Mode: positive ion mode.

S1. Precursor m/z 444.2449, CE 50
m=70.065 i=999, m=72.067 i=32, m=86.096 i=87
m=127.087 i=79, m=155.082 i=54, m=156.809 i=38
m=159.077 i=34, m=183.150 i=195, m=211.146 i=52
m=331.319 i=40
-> Likely formula C19H33N5O7 ([M+H]+, ion C19H34N5O7+). Likely class: Polypeptides. Eluted at 387 s.
Peaks:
183.150 C10H19N2O+
155.082 C7H11N2O2+
127.087 C6H11N2O+
86.096 C5H12N+
70.065 C4H8N+

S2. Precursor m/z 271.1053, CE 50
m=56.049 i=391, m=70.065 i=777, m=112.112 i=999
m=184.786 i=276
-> Likely formula C10H20N2O4 ([M+K]+, ion C10H20KN2O4+). This ion alone may not settle the call. Eluted at 387 s.
Peaks:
112.112 C7H14N+
70.065 C4H8N+
56.049 C3H6N+

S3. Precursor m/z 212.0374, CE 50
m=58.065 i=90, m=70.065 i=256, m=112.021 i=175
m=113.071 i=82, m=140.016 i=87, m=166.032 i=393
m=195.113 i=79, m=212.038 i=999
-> Likely formula C9H9NO3S ([M+H]+, ion C9H10NO3S+). Eluted at 388 s.
Peaks:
212.038 C9H10NO3S+ precursor
166.032 C8H8NOS+ (CH2O2 lost)
140.016 C6H6NOS+ (C3H4O2 lost)
112.021 C5H6NS+

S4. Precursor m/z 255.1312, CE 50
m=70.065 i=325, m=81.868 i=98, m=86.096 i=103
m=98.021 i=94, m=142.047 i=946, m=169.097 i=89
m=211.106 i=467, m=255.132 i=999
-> Likely formula C10H20N2O4 ([M+Na]+, ion C10H20N2NaO4+). Eluted at 387 s.
Chance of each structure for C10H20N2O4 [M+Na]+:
Thr-Ile, CCC(C)C(NC(=O)C(N)C(C)O)C(=O)O, p=0.15
Threonylleucine, CC(C)CC(NC(=O)C(N)C(C)O)C(=O)O, p=0.07
something else, p=0.78
Peaks:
255.132 C10H20N2NaO4+ precursor
211.106 C8H16N2NaO3+ (C2H4O lost)
169.097 C8H13N2O2+ (C2H7NaO2 lost)
142.047 C4H9NNaO3+
98.021 C2H5NNaO2+
86.096 C5H12N+
70.065 C4H8N+

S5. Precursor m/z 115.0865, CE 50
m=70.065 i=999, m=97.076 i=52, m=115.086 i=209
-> Ion formula C5H11N2O+; adduct and structure open. May be an in-source fragment. Eluted at 388 s.
Peaks:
115.086 C5H11N2O+ precursor
97.076 C5H9N2+ (H2O lost)
70.065 C4H8N+ (CH3NO lost)

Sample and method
Sample origin: Escherichia coli
Acquired on: Thermo Orbitrap Exploris 240
Strain: clinical isolate
Time: 0 h
Material: culture supernatant
Dose: 4x MIC
Project: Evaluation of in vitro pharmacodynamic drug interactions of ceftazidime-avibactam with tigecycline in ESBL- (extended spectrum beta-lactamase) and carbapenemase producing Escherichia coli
